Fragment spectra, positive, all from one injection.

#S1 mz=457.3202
**major (> 50 %)** 95.085 [C7H11+]; 189.163 [C14H21+]; 109.101 [C8H13+]; 107.085 [C8H11+]; 121.101; 160.133; 133.101; 119.085 [C9H11+]
**moderate (15–50 %)** 81.070 [C6H9+]; 147.117 [C11H15+]; 149.132 [C11H17+]; 201.164 [C15H21+]; 175.148 [C13H19+]; 161.132 [C12H17+]; 159.117 [C12H15+]; 145.101 [C11H13+]; 135.117 [C10H15+]; 187.148 [C14H19+]; 163.148 [C12H19+]; 149.096 [C10H13O+]; 173.132 [C13H17+]; 177.164 [C13H21+]; 105.070 [C8H9+]; 123.117 [C9H15+]; 203.180 [C15H23+]; 185.133 [C14H17+]; 207.174 [C14H23O+]; 199.148 [C15H19+]; 111.080 [C7H11O+]; 93.070 [C7H9+]; 447.346; 215.179 [C16H23+]; 157.101 [C12H13+]; 219.174 [C15H23O+]; 171.117 [C13H15+]; 393.314
Annotation: C31H41N2O+ fits the precursor and fragments; [M+H]+ of C31H40N2O. Structure not assigned. tR 267 s.

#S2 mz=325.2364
**major (> 50 %)** 275.200; 95.085 [C7H11+]; 81.070 [C6H9+]; 209.116; 125.096 [C8H13O+]; 107.085 [C8H11+]; 83.086 [C6H11+]; 111.080 [C7H11O+]; 237.112; 93.070 [C7H9+]; 109.101 [C8H13+]; 133.101; 135.080 [C9H11O+ (C10H22O3 lost)]
**moderate (15–50 %)** 71.086 [C5H11+]; 293.210; 121.101; 85.065 [C5H9O+]; 99.080 [C6H11O+]; 97.101 [C7H13+]; 67.055 [C5H7+]; 69.070 [C5H9+]; 57.070 [C4H9+]; 91.054 [C7H7+]; 131.085 [C10H11+ (C9H22O4 lost)]; 119.085 [C9H11+]; 135.117 [C10H15+ (C9H18O4 lost)]; 159.117 [C12H15+ (C7H18O4 lost)]; 123.117 [C9H15+]; 189.113; 163.112 [C11H15O+ (C8H18O3 lost)]; 161.132 [C12H17+ (C7H16O4 lost)]; 325.236 [C19H33O4+ (precursor)]; 147.117 [C11H15+ (C8H18O4 lost)]; 149.096 [C10H13O+ (C9H20O3 lost)]; 145.101 [C11H13+ (C8H20O4 lost)]; 105.070 [C8H9+]
Annotation: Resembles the [M+H]+ spectrum of FA 18:3;O (m/z 295.2268); the precursor differs by +CH2O. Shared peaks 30, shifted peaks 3. Formula C19H32O4, [M+H]+. The formula is firmer than the structure. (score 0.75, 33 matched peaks). tR 306 s.

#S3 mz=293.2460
**major (> 50 %)** 81.070 [C6H9+]; 95.085 [C7H11+ (C12H22O2 lost)]; 67.055 [C5H7+]; 109.101 [C8H13+ (C11H20O2 lost)]
**moderate (15–50 %)** 121.101; 123.117 [C9H15+ (C10H18O2 lost)]; 107.085 [C8H11+ (C11H22O2 lost)]; 275.200; 93.070 [C7H9+]; 147.117 [C11H15+ (C8H18O2 lost)]; 133.101; 79.054 [C6H7+]; 161.132 [C12H17+ (C7H16O2 lost)]; 149.096 [C10H13O+ (C9H20O lost)]; 119.085 [C9H11+ (C10H22O2 lost)]; 135.117 [C10H15+ (C9H18O2 lost)]; 83.086 [C6H11+]; 105.070 [C8H9+ (C11H24O2 lost)]; 97.101 [C7H13+ (C12H20O2 lost)]
**minor (≤ 15 %)** 69.070 [C5H9+]; 55.055 [C4H7+]; 243.210 [C18H27+ (CH6O2 lost)]; 261.221 [C18H29O+ (CH4O lost)]; 137.132 [C10H17+ (C9H16O2 lost)]; 91.054 [C7H7+]; 125.096 [C8H13O+ (C11H20O lost)]; 165.127 [C11H17O+ (C8H16O lost)]; 293.248 [C19H33O2+ (precursor)]; 131.085 [C10H11+ (C9H22O2 lost)]; 151.112 [C10H15O+ (C9H18O lost)]; 145.101 [C11H13+ (C8H20O2 lost)]; 159.117 [C12H15+ (C7H18O2 lost)]; 179.143 [C12H19O+ (C7H14O lost)]; 173.132; 96.089; 149.132 [C11H17+ (C8H16O2 lost)]
Annotation: Ion formula C19H33O2+; adduct and structure open. This ion alone may not settle the call. Confidence 0.93. tR 309 s.

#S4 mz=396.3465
**major (> 50 %)** 396.347 [C24H46NO3+ (precursor)]; 102.091 [C5H12NO+]
**moderate (15–50 %)** 379.313; 104.107 [C5H14NO+]
**minor (≤ 15 %)** 95.085 [C7H11+]; 81.070 [C6H9+]; 67.054 [C5H7+]; 109.101 [C8H13+]; 69.045; 89.060; 121.101; 69.070 [C5H9+]; 60.081 [C3H10N+]; 59.049 [C3H7O+]; 71.086 [C5H11+]; 107.085 [C8H11+]; 135.116 [C10H15+]; 161.131 [C12H17+]; 159.117 [C12H15+]; 103.094; 57.070; 123.117; 79.054; 93.070; 97.101; 149.133; 75.044; 133.101; 173.132; 55.055; 85.101; 262.252; 83.085; 175.148; 109.065; 96.089
Annotation: Ion formula C24H46NO3+; adduct and structure open. Confidence 0.97. tR 308 s.

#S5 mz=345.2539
**major (> 50 %)** 130.065 [C9H8N+]; 156.081 [C11H10N+ (C10H23NO2 lost)]; 174.091 [C11H12NO+ (C10H21NO lost)]
**moderate (15–50 %)** 191.118 [C11H15N2O+ (C10H18O lost)]
**minor (≤ 15 %)** 327.243 [C21H31N2O+ (H2O lost)]; 345.253 [C21H33N2O2+ (precursor)]; 157.084; 132.081 [C9H10N+]; 131.068; 175.095; 60.045 [C2H6NO+]; 277.216 [C18H29O2+ (C3H4N2 lost)]; 129.070 [C10H9+]; 81.070 [C6H9+]; 95.086 [C7H11+]; 121.101; 328.249; 192.121; 309.243; 71.086; 67.055; 135.117; 173.107; 118.065; 107.085; 97.101; 263.148; 83.086; 93.070; 254.142; 57.070; 85.101; 278.219; 109.101; 69.070; 277.181
Annotation: C21H33N2O2+; most likely C21H32N2O2 as [M+H]+. No structure assigned. Confidence 0.97. tR 300 s.
Chance of each structure for C21H32N2O2 [M+H]+: CCCCCCCCCC(=O)NC(CO)Cc1c[nH]c2ccccc12 (in silico), p=21% | none of these, p=79%

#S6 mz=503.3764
**major (> 50 %)** 503.371 [C31H51O5+ (precursor)]
**moderate (15–50 %)** 203.180 [C15H23+]
**minor (≤ 15 %)** 95.086 [C7H11+]; 173.132 [C13H17+]; 81.070 [C6H9+]; 119.086 [C9H11+]; 107.086 [C8H11+]; 109.101 [C8H13+]; 175.148 [C13H19+]; 133.101; 435.247; 121.101; 135.116 [C10H15+]; 145.101 [C11H13+]; 147.117 [C11H15+]; 163.148 [C12H19+]; 67.055 [C5H7+]; 105.070 [C8H9+]; 161.132 [C12H17+]; 189.163 [C14H21+]; 439.322 [C29H43O3+ (C2H8O2 lost)]; 187.148 [C14H19+]; 457.334 [C29H45O4+ (C2H6O lost)]; 71.086 [C5H11+]; 131.086 [C10H11+]; 93.070 [C7H9+]; 83.086 [C6H11+]; 204.183; 149.132 [C11H17+]; 219.138 [C14H19O2+]; 123.116 [C9H15+]; 177.163 [C13H21+]; 191.143 [C13H19O+]; 69.070 [C5H9+]; 279.231 [C18H31O2+]; 159.117 [C12H15+]
Annotation: Ion formula C31H51O5+; adduct and structure open. Confidence 0.97. tR 289 s.

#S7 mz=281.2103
**major (> 50 %)** 121.101; 249.184; 83.086 [C6H11+ (C11H18O3 lost)]; 151.112 [C10H15O+ (C7H14O2 lost)]; 97.101 [C7H13+ (C10H16O3 lost)]; 95.085 [C7H11+ (C10H18O3 lost)]; 81.070 [C6H9+]; 69.070 [C5H9+]; 137.096 [C9H13O+ (C8H16O2 lost)]; 133.101
**moderate (15–50 %)** 67.054 [C5H7+]; 281.210 [C17H29O3+ (precursor)]; 107.085 [C8H11+ (C9H18O3 lost)]; 93.070 [C7H9+ (C10H20O3 lost)]; 147.117 [C11H15+ (C6H14O3 lost)]; 135.117 [C10H15+ (C7H14O3 lost)]; 109.101 [C8H13+ (C9H16O3 lost)]; 231.174; 119.085 [C9H11+ (C8H18O3 lost)]; 213.164; 79.055 [C6H7+]; 250.188; 97.065 [C6H9O+ (C11H20O2 lost)]; 91.054 [C7H7+ (C10H22O3 lost)]; 123.081 [C8H11O+ (C9H18O2 lost)]
**minor (≤ 15 %)** 55.055 [C4H7+]; 57.070 [C4H9+]; 203.179; 105.070 [C8H9+ (C9H20O3 lost)]; 153.090; 139.111 [C9H15O+ (C8H14O2 lost)]; 71.086 [C5H11+]; 111.117; 189.164; 109.065 [C7H9O+ (C10H20O2 lost)]; 135.080
Annotation: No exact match. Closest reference: FA 18:3;O ([M+H]+ 295.2268), shifted by -14.0157 (-CH2). 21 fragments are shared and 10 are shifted. Ion C17H29O3+, neutral C17H28O3. The link is tentative. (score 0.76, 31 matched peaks). tR 271 s.

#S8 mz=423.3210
**major (> 50 %)** 149.096 [C10H13O+]; 189.127 [C13H17O+]
**moderate (15–50 %)** 95.085 [C7H11+]; 121.101; 133.101; 109.101 [C8H13+]; 145.101 [C11H13+]; 107.085 [C8H11+]; 201.163 [C15H21+]; 119.085 [C9H11+]; 159.117 [C12H15+]; 81.070 [C6H9+]; 147.117 [C11H15+]; 161.132 [C12H17+]; 140.034 [C6H6NO3+]; 173.133 [C13H17+]
**minor (≤ 15 %)** 423.326 [C24H43N2O4+ (precursor)]; 177.163 [C13H21+]; 189.163 [C14H21+]; 175.149 [C13H19+]; 163.148 [C12H19+]; 187.148 [C14H19+]; 252.268 [C17H34N+ (C7H9NO4 lost)]; 203.179 [C15H23+]; 135.117 [C10H15+]; 149.132 [C11H17+]; 150.099; 93.070 [C7H9+]; 69.070 [C5H9+]; 105.070 [C8H9+]; 123.116 [C9H15+]; 157.101 [C12H13+]; 171.117 [C13H15+]; 270.278 [C17H36NO+ (C7H7NO3 lost)]; 215.179 [C16H23+]; 131.085 [C10H11+]
Annotation: Ion C24H43N2O4+; neutral C24H42N2O4, RDBE 5; structure open. tR 303 s.

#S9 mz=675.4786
**major (> 50 %)** 59.050 [C3H7O+]; 293.211
**moderate (15–50 %)** 117.091 [C6H13O2+]; 275.200; 311.220; 175.133 [C9H19O3+]
**minor (≤ 15 %)** 294.212; 95.085 [C7H11+]; 81.070 [C6H9+]; 121.101; 145.101 [C11H13+]; 447.346; 133.101; 93.070 [C7H9+]; 276.203; 57.034 [C3H5O+]; 147.117 [C11H15+]; 167.106 [C10H15O2+]; 109.101 [C8H13+]; 67.054 [C5H7+]; 99.080; 83.086; 173.117; 163.112; 291.195; 257.189; 277.216; 105.070; 139.111; 119.086; 312.224; 153.091; 149.096; 149.132; 151.112; 107.085
Annotation: C38H68NaO8+; most likely C19H34O4 as [2M+Na]+. No structure assigned. This ion alone may not settle the call. Confidence 0.91. tR 290 s.

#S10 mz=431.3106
**major (> 50 %)** 145.061 [C5H9N2O3+]; 106.050 [C3H8NO3+]
**moderate (15–50 %)** 326.268 [C19H36NO3+ (C3H7NO3 lost)]; 298.273 [C18H36NO2+ (C4H7NO4 lost)]; 413.301 [C22H41N2O5+ (H2O lost)]; 280.263 [C18H34NO+ (C4H9NO5 lost)]
**minor (≤ 15 %)** 60.045 [C2H6NO+]; 116.034 [C4H6NO3+]; 395.290 [C22H39N2O4+ (2 H2O lost)]; 163.071 [C5H11N2O4+]; 414.304; 327.272; 97.101 [C7H13+]; 95.085 [C7H11+]; 299.277; 233.226 [C17H29+ (C5H14N2O6 lost)]; 83.086 [C6H11+]; 187.071 [C7H11N2O4+]; 81.070 [C6H9+]; 146.065; 69.070 [C5H9+]; 251.237; 281.266; 88.039; 71.086; 57.070; 121.101; 135.117; 396.293; 109.101; 111.117; 100.039; 137.132; 149.132; 123.117; 67.054
Annotation: C22H43N2O6+; most likely C22H42N2O6 as [M+H]+. No structure assigned. Confidence 0.98. tR 310 s.
Chance of each structure for C22H42N2O6 [M+H]+: N-3-hydroxy-13-methyl-hexadecanoyl glycyl-serine, CC(C)CCCCCCCCCCCC(O)CC(=O)NCC(=O)NC(CO)C(=O)O, p=30% | CCCCCCCCCCCCCCC(O)CC(=O)NCC(=O)NC(CO)C(=O)O (in silico), p=3% | CCCC(C)CCCCCCCCCC(O)CC(=O)NCC(=O)NC(CO)C(=O)O, p=3% | none of these, p=64%

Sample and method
Source: Mus musculus
Mass spectrometer: Q Exactive
Preparation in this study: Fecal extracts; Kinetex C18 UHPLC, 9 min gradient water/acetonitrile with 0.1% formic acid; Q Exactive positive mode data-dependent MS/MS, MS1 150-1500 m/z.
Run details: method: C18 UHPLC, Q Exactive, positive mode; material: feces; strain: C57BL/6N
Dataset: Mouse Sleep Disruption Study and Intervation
